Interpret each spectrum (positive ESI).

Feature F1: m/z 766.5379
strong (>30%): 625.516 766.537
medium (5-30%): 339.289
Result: [M+H]+ of PE 38:5, C43H76NO8P (rule-based lipid annotation). RT = 395 s.
Peak assignments: 339.289 C21H39O3+ | 625.516 C41H69O4+ | 766.537 precursor

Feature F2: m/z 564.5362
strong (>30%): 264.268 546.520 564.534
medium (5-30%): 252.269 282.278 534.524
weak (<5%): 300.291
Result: Cer 18:1;O2/18:1, C36H69NO3, [M+H]+; ceramide by its class-specific fragments. RT = 397 s.
Peak assignments: 252.269 C17H34N+ | 264.268 C18H34N+ | 282.278 C18H36NO+ | 534.524 C35H68NO2+ | 546.520 C36H68NO2+ | 564.534 precursor

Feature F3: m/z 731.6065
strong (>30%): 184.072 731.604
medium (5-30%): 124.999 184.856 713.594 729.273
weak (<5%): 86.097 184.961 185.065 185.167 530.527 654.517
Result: SM 36:1;O2, C41H83N2O6P, [M+H]+; sphingomyelin by its class-specific fragments. RT = 397 s.
Peak assignments: 124.999 C2H6O4P+ | 184.072 C5H15NO4P+ | 713.594 C41H82N2O5P+ | 731.604 precursor

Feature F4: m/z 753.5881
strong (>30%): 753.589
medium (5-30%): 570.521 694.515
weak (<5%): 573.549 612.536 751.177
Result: Lipid SM 36:1;O2 (C41H83N2O6P, [M+Na]+); chains and positions are not fixed. RT = 401 s.
Peak assignments: 694.515 C38H74NNaO6P+ | 753.589 precursor

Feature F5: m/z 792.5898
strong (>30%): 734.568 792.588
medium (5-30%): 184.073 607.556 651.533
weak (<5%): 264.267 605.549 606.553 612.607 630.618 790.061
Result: Level 3: PC O-38:6 | C46H82NO7P | [M+H]+. Sum composition; the individual chains are not resolved. RT = 404 s.
Peak assignments: 184.073 C5H15NO4P+ | 264.267 C18H34N+ | 605.549 C39H73O4+ | 606.553 C35H77NO4P+ | 612.607 C42H78NO+ | 792.588 precursor

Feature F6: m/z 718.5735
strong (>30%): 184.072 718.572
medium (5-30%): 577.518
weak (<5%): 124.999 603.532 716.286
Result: [M+H]+ of PC O-32:1, C40H80NO7P (rule-based lipid annotation). RT = 404 s.
Peak assignments: 184.072 C5H15NO4P+ | 577.518 C37H69O4+ | 718.572 precursor

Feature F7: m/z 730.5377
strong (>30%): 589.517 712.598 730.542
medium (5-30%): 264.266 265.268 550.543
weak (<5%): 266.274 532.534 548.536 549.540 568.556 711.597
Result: Fragments are those of a phosphatidylethanolamine. Mass fits PE 35:2, C40H76NO8P, as [M+H]+. RT = 404 s.
Peak assignments: 589.517 C38H69O4+ | 730.542 precursor

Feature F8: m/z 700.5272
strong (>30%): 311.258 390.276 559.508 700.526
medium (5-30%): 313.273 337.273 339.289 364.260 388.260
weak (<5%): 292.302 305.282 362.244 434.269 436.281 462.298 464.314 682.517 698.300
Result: Likely formula C39H74NO7P ([M+H]+, ion C39H75NO7P+). RT = 407 s.
Peak assignments: 311.258 C19H35O3+ | 313.273 C19H37O3+ | 337.273 C21H37O3+ | 339.289 C21H39O3+ | 388.260 C20H39NO4P+ | 390.276 C20H41NO4P+ | 559.508 C37H67O3+ | 682.517 C39H73NO6P+ | 700.526 precursor

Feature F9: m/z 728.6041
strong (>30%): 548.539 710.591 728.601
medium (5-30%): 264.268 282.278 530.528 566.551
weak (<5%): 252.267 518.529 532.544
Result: Likely formula C42H81NO8 ([M+H]+, ion C42H82NO8+). Class: Sphingolipids. RT = 407 s.
Peak assignments: 264.268 C18H34N+ | 282.278 C18H36NO+ | 530.528 C36H68NO+ | 532.544 C36H70NO+ | 548.539 C36H70NO2+ | 566.551 C36H72NO3+ | 710.591 C42H80NO7+ | 728.601 precursor

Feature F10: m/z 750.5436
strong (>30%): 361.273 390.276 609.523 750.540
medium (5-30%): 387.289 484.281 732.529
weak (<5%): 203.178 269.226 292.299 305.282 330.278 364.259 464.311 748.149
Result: Likely formula C43H76NO7P ([M+H]+, ion C43H77NO7P+). RT = 413 s.
Peak assignments: 203.178 C15H23+ | 269.226 C20H29+ | 292.299 C20H38N+ | 361.273 C23H37O3+ | 387.289 C25H39O3+ | 464.311 C23H47NO6P+ | 484.281 C25H43NO6P+ | 609.523 C41H69O3+ | 732.529 C43H75NO6P+ | 750.540 precursor

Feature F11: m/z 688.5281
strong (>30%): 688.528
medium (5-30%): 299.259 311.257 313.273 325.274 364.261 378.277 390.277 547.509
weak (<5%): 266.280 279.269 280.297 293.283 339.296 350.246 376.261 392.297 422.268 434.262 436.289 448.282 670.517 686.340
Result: Likely formula C38H74NO7P ([M+H]+, ion C38H75NO7P+). RT = 419 s.
Peak assignments: 280.297 C19H38N+ | 293.283 C20H37O+ | 299.259 C21H33N+• | 311.257 C19H35O3+ | 313.273 C19H37O3+ | 325.274 C20H37O3+ | 390.277 C20H41NO4P+ | 448.282 C22H43NO6P+ | 547.509 C36H67O3+ | 670.517 C38H73NO6P+ | 688.528 precursor

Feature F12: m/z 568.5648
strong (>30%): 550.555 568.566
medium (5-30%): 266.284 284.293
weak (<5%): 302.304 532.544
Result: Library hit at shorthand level: Cer 36:0;O2 | C36H73NO3 | [M+H]+. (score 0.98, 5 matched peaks). RT = 422 s.
Peak assignments: 266.284 C18H36N+ | 284.293 C18H38NO+ | 302.304 C18H40NO2+ | 532.544 C36H70NO+ | 550.555 C36H72NO2+ | 568.566 precursor

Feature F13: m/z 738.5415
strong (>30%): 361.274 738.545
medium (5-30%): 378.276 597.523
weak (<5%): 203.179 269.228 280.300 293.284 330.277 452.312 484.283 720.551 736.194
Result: Likely formula C42H76NO7P ([M+H]+, ion C42H77NO7P+). RT = 422 s.
Peak assignments: 203.179 C15H23+ | 293.284 C20H37O+ | 361.274 C23H37O3+ | 484.283 C25H43NO6P+ | 597.523 C40H69O3+ | 738.545 precursor

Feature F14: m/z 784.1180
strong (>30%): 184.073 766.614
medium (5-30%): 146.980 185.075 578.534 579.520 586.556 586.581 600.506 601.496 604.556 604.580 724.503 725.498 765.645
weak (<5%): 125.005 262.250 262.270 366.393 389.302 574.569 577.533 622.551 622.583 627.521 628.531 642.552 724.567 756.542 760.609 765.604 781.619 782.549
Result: Unknown. RT = 423 s

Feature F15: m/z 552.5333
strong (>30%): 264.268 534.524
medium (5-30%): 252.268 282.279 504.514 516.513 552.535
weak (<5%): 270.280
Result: [M+H]+ of Cer 18:1;O2/17:0, C35H69NO3 (rule-based lipid annotation). RT = 427 s.
Peak assignments: 252.268 C17H34N+ | 264.268 C18H34N+ | 282.279 C18H36NO+ | 504.514 C34H66NO+ | 516.513 C35H66NO+ | 534.524 C35H68NO2+ | 552.535 precursor

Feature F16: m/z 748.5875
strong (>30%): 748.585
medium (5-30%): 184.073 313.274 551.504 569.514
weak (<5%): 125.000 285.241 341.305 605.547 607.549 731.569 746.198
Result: PC 33:0, C41H82NO8P, [M+H]+; phosphatidylcholine by its class-specific fragments. RT = 428 s.
Peak assignments: 184.073 C5H15NO4P+ | 285.241 C17H33O3+ | 313.274 C19H37O3+ | 341.305 C21H41O3+ | 569.514 C35H69O5+ | 748.585 precursor

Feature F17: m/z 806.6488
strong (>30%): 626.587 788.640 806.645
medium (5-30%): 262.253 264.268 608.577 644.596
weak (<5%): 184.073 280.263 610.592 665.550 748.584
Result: Likely formula C48H87NO8 ([M+H]+, ion C48H88NO8+). RT = 428 s.
Peak assignments: 262.253 C18H32N+ | 264.268 C18H34N+ | 608.577 C42H74NO+ | 626.587 C42H76NO2+ | 644.596 C42H78NO3+ | 788.640 C48H86NO7+ | 806.645 precursor

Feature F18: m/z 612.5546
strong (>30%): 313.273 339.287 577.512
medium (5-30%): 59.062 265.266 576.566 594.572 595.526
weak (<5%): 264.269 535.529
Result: Level 3: DG 16:0_18:1 | C37H70O5 | [M+NH4]+. RT = 430 s.
Peak assignments: 313.273 C19H37O3+ | 339.287 C21H39O3+ | 595.526 C37H71O5+

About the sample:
Species: Mus musculus
Study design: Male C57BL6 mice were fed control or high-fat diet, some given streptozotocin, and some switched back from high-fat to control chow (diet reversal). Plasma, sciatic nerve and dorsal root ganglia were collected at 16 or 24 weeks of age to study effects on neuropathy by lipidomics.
Treatment: high-fat diet, diet reversed to control
Strain: C57BL/6
Time: 24 weeks of age
Material: sciatic nerve
Title: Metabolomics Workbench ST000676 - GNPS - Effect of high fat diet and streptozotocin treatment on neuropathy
